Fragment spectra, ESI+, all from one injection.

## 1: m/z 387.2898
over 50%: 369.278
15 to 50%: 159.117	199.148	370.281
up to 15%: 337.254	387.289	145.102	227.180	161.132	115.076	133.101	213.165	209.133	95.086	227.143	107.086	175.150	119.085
Ion formula C25H39O3+; adduct and structure open. (p = 1.00). Retention time: 5.8 min.
Peak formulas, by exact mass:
- 95.086 C7H11+
- 107.086 C8H11+
- 115.076 C6H11O2+
- 119.085 C9H11+
- 133.101 C10H13+
- 145.102 C11H13+
- 159.117 C12H15+
- 161.132 C12H17+
- 199.148 C15H19+
- 209.133 C16H17+
- 213.165 C16H21+
- 227.143 C16H19O+
- 227.180 C17H23+
- 337.254 C24H33O+
- 369.278 C25H37O2+
- 387.289 precursor

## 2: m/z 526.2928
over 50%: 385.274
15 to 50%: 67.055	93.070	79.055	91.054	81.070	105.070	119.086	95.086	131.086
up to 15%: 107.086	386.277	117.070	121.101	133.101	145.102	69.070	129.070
LPE 22:6, C27H44NO7P, [M+H]+; lysophosphatidylethanolamine by its class-specific fragments. Retention time: 5.9 min.
Peak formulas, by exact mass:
- 67.055 C5H7+
- 69.070 C5H9+
- 79.055 C6H7+
- 81.070 C6H9+
- 91.054 C7H7+
- 93.070 C7H9+
- 95.086 C7H11+
- 105.070 C8H9+
- 107.086 C8H11+
- 117.070 C9H9+
- 119.086 C9H11+
- 121.101 C9H13+
- 129.070 C10H9+
- 131.086 C10H11+
- 133.101 C10H13+
- 145.102 C11H13+
- 385.274 C25H37O3+

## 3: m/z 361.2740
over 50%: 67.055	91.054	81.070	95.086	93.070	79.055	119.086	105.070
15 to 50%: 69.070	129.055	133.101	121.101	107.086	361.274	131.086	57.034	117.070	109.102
Ion formula C23H37O3+; adduct and structure open. Possibly formed in the source. (p = 1.00). Retention time: 5.9 min.
Peak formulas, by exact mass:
- 57.034 C3H5O+
- 67.055 C5H7+
- 69.070 C5H9+
- 79.055 C6H7+
- 81.070 C6H9+
- 91.054 C7H7+
- 93.070 C7H9+
- 95.086 C7H11+
- 105.070 C8H9+
- 107.086 C8H11+
- 109.102 C8H13+
- 117.070 C9H9+
- 119.086 C9H11+
- 121.101 C9H13+
- 129.055 C6H9O3+
- 131.086 C10H11+
- 133.101 C10H13+
- 361.274 precursor

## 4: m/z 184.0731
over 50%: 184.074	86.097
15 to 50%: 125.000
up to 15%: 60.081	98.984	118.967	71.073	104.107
Ion formula C5H15NO4P+; adduct and structure open. (p = 1.00). Retention time: 5.9 min.
Peak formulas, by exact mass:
- 60.081 C3H10N+
- 86.097 C5H12N+
- 98.984 H4O4P+
- 125.000 C2H6O4P+
- 184.074 precursor

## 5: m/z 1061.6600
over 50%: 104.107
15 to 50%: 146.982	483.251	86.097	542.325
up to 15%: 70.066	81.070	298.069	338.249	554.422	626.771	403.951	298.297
Ion formula C52H100N2NaO14P2+; adduct and structure open. Class: Glycerophospholipids. (p = 0.91). Retention time: 5.9 min.
Peak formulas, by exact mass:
- 70.066 C4H8N+
- 81.070 C6H9+
- 86.097 C5H12N+
- 104.107 C5H14NO+
- 146.982 C2H5NaO4P+
- 338.249 C23H32NO+

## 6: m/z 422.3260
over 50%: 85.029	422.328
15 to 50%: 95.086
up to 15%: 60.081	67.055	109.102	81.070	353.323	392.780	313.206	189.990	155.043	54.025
Ion formula C25H44NO4+; adduct and structure open. (p = 1.00). Retention time: 6.0 min.
Peak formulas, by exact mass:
- 60.081 C3H10N+
- 67.055 C5H7+
- 81.070 C6H9+
- 85.029 C4H5O2+
- 95.086 C7H11+
- 109.102 C8H13+
- 422.328 precursor

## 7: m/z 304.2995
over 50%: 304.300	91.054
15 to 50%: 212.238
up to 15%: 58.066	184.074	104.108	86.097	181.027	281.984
Benzododecinium, CCCCCCCCCCCC[N+](C)(C)Cc1ccccc1 or a close isomer (C21H38N, [M]+). Class: Benzene and substituted derivatives. (p = 0.96). Retention time: 6.0 min.
Peak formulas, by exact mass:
- 58.066 C3H8N+
- 86.097 C5H12N+
- 91.054 C7H7+
- 212.238 C14H30N+
- 304.300 precursor
Possible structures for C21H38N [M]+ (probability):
- 96% Benzododecinium, CCCCCCCCCCCC[N+](C)(C)Cc1ccccc1
- 4% none of these

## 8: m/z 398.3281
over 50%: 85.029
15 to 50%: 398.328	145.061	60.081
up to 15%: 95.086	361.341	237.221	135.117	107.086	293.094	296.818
Ion formula C23H44NO4+; adduct and structure open. Class: Fatty Acyls. (p = 1.00). Retention time: 6.0 min.
Peak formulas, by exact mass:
- 60.081 C3H10N+
- 85.029 C4H5O2+
- 95.086 C7H11+
- 398.328 precursor

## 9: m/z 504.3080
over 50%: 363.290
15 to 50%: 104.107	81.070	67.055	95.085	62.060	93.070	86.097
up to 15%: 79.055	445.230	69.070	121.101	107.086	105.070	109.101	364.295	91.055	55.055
Level 3: LPE 20:3 | C25H46NO7P | [M+H]+. Retention time: 6.1 min.
Peak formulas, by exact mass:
- 55.055 C4H7+
- 62.060 C2H8NO+
- 67.055 C5H7+
- 69.070 C5H9+
- 79.055 C6H7+
- 81.070 C6H9+
- 91.055 C7H7+
- 93.070 C7H9+
- 95.085 C7H11+
- 105.070 C8H9+
- 107.086 C8H11+
- 109.101 C8H13+
- 121.101 C9H13+
- 363.290 C23H39O3+

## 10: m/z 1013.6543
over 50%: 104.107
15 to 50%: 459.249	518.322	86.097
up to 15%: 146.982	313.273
Ion formula C48H100N2NaO14P2+; adduct and structure open. Class: Glycerophospholipids. (p = 0.99). Retention time: 6.2 min.
Peak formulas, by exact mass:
- 86.097 C5H12N+
- 104.107 C5H14NO+
- 146.982 C2H5NaO4P+
- 313.273 C19H37O3+
- 518.322 C24H50NNaO7P+

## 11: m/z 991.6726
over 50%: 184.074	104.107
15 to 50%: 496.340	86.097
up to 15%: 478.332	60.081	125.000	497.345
Ion formula C48H101N2O14P2+; adduct and structure open. (p = 0.98). Retention time: 6.2 min.
Peak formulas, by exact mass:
- 60.081 C3H10N+
- 86.097 C5H12N+
- 104.107 C5H14NO+
- 125.000 C2H6O4P+
- 184.074 C5H15NO4P+
- 496.340 C24H51NO7P+

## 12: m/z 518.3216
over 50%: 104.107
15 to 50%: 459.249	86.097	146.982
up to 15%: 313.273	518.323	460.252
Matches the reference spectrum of LPC 16:0: C24H50NO7P, ion [M+Na]+. Co-elutes with scan 10, which gives this ion as a fragment: possibly formed in the source. Retention time: 6.2 min.
Peak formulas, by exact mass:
- 86.097 C5H12N+
- 104.107 C5H14NO+
- 146.982 C2H5NaO4P+
- 313.273 C19H37O3+
- 459.249 C21H41NaO7P+
- 518.323 precursor

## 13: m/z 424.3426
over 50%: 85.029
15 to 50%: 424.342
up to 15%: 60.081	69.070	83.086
Ion formula C25H46NO4+; adduct and structure open. (p = 1.00). Retention time: 6.2 min.
Peak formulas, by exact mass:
- 60.081 C3H10N+
- 69.070 C5H9+
- 83.086 C6H11+
- 85.029 C4H5O2+
- 424.342 precursor

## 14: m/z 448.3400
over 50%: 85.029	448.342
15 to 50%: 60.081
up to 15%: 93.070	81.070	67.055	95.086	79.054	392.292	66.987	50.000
Ion formula C27H46NO4+; adduct and structure open. Class: Fatty Acyls. (p = 1.00). Retention time: 6.3 min.
Peak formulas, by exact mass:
- 60.081 C3H10N+
- 67.055 C5H7+
- 79.054 C6H7+
- 81.070 C6H9+
- 85.029 C4H5O2+
- 93.070 C7H9+
- 95.086 C7H11+
- 448.342 precursor

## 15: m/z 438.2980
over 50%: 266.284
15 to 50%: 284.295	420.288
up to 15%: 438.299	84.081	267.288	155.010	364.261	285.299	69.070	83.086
C21H44NO6P, seen as [M+H]+: LPE O-16:1. Double-bond position and branching are not determined. Class: ether lysophosphatidylethanolamine. Retention time: 6.3 min.
Peak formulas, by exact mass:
- 83.086 C6H11+
- 84.081 C5H10N+
- 155.010 C3H8O5P+
- 266.284 C18H36N+
- 284.295 C18H38NO+
- 364.261 C18H39NO4P+
- 420.288 C21H43NO5P+
- 438.299 precursor

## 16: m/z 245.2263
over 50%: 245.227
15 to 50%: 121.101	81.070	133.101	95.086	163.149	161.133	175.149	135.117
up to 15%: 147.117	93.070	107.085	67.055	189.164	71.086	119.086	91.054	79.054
Ion formula C18H29+; adduct and structure open. (p = 1.00). Retention time: 6.3 min.
Peak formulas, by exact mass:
- 67.055 C5H7+
- 71.086 C5H11+
- 79.054 C6H7+
- 81.070 C6H9+
- 91.054 C7H7+
- 93.070 C7H9+
- 95.086 C7H11+
- 107.085 C8H11+
- 119.086 C9H11+
- 121.101 C9H13+
- 133.101 C10H13+
- 135.117 C10H15+
- 147.117 C11H15+
- 161.133 C12H17+
- 163.149 C12H19+
- 175.149 C13H19+
- 189.164 C14H21+
- 245.227 precursor

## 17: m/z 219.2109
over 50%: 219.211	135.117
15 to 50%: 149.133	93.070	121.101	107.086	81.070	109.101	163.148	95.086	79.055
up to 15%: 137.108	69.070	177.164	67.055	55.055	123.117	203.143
Ion formula C16H27+; adduct and structure open. (p = 1.00). Retention time: 6.3 min.
Peak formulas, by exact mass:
- 55.055 C4H7+
- 67.055 C5H7+
- 69.070 C5H9+
- 79.055 C6H7+
- 81.070 C6H9+
- 93.070 C7H9+
- 95.086 C7H11+
- 107.086 C8H11+
- 109.101 C8H13+
- 121.101 C9H13+
- 123.117 C9H15+
- 135.117 C10H15+
- 149.133 C11H17+
- 163.148 C12H19+
- 177.164 C13H21+
- 219.211 precursor

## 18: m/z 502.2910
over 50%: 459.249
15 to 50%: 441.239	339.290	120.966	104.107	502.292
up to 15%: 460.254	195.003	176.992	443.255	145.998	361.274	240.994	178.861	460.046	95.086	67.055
[M+Na]+ of C23H46NO7P. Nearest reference: LPE 18:1; the fit is partial. Retention time: 6.3 min.
Peak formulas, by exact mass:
- 145.998 C2H6NNaO3P+
- 176.992 C3H7NaO5P+
- 195.003 C3H9NaO6P+
- 339.290 C21H39O3+
- 441.239 C21H39NaO6P+
- 459.249 C21H41NaO7P+
- 502.292 precursor

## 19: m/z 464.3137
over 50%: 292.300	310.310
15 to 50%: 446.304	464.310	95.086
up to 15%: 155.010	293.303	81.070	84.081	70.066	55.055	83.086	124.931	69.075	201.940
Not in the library, but it fragments like LPE O-16:1 offset by +26.0157 = +C2H2. (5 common, 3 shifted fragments) That gives C23H46NO6P ([M+H]+). Likely change: C2H2 more (two carbons and a double bond). Treat the relationship as a lead only. Retention time: 6.4 min.
Peak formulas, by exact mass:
- 81.070 C6H9+
- 83.086 C6H11+
- 84.081 C5H10N+
- 95.086 C7H11+
- 155.010 C3H8O5P+
- 292.300 C20H38N+
- 310.310 C20H40NO+
- 446.304 C23H45NO5P+
- 464.310 precursor

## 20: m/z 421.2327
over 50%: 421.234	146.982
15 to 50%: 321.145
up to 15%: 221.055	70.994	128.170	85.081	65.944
Likely formula C18H39O7P ([M+Na]+, ion C18H39NaO7P+). Class: Organic phosphoric acids and derivatives. (p = 0.97). Retention time: 6.4 min.
Peak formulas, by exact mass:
- 146.982 C2H5NaO4P+
- 221.055 C6H15NaO5P+
- 321.145 C12H27NaO6P+
- 421.234 precursor
Possible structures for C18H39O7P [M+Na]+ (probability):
- 17% Tri(butoxyethyl)phosphate, CCCCOCCOP(=O)(OCCOCCCC)OCCOCCCC
- 83% none of these

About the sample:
Organism or sample type: Mus musculus
Instrument: Q Exactive
Preparation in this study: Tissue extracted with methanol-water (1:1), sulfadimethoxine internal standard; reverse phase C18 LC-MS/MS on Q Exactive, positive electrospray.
Extract: methanol-water (1:1)
Material: ileum
Method: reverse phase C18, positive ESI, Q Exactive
Title: ABX 3D Mouse Plates 1-16
Repository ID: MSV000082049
